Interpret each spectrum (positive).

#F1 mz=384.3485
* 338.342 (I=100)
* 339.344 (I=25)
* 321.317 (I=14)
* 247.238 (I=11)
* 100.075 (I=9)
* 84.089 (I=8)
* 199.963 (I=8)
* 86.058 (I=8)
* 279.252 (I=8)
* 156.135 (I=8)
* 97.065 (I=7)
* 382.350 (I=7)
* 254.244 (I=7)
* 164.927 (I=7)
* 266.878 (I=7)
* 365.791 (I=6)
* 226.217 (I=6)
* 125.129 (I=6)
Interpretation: The ion is C23H46NO3+. Likely class: Carboxylic acids and derivatives. Retention 7.6 min.
Annotated peaks: 97.065 C6H9O+; 100.075 C5H10NO+; 226.217 C14H28NO+; 338.342 C22H44NO+

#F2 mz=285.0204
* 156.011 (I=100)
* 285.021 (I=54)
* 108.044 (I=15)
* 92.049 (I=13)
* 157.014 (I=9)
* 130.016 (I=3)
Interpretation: Best structure, with high confidence: Sulfachloropyridazine, Nc1ccc(S(=O)(=O)Nc2ccc(Cl)nn2)cc1 (C10H9ClN4O2S, [M+H]+). Likely class: Benzene and substituted derivatives. Retention 2.6 min.
Possible structures for C10H9ClN4O2S [M+H]+ (probability): Sulfachloropyridazine, Nc1ccc(S(=O)(=O)Nc2ccc(Cl)nn2)cc1, p=91%; Sulfaclozine, Nc1ccc(S(=O)(=O)Nc2cncc(Cl)n2)cc1, p=4%; something else, p=5%
Annotated peaks: 92.049 C6H6N+ (*c1ccc(N)cc1); 108.044 C6H6NO+; 156.011 C6H6NO2S+ (*S(=O)(=O)c1ccc(N)cc1); 285.021 C10H10ClN4O2S+ (precursor)

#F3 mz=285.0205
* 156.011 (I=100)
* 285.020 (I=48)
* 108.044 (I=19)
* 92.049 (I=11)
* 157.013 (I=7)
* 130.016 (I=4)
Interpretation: Best structure, with high confidence: Sulfachloropyridazine, Nc1ccc(S(=O)(=O)Nc2ccc(Cl)nn2)cc1 (C10H9ClN4O2S, [M+H]+). Likely class: Benzene and substituted derivatives. Retention 2.5 min.
Possible structures for C10H9ClN4O2S [M+H]+ (probability): Sulfachloropyridazine, Nc1ccc(S(=O)(=O)Nc2ccc(Cl)nn2)cc1, p=91%; Sulfaclozine, Nc1ccc(S(=O)(=O)Nc2cncc(Cl)n2)cc1, p=4%; something else, p=5%
Annotated peaks: 92.049 C6H6N+ (*c1ccc(N)cc1); 108.044 C6H6NO+; 156.011 C6H6NO2S+ (*S(=O)(=O)c1ccc(N)cc1); 285.020 C10H10ClN4O2S+ (precursor)

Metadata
Mass spectrometer: maXis
Study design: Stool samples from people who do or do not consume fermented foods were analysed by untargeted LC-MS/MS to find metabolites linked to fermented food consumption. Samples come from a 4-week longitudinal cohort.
This injection: run type: blank
Title: Danone fermentation study
Repository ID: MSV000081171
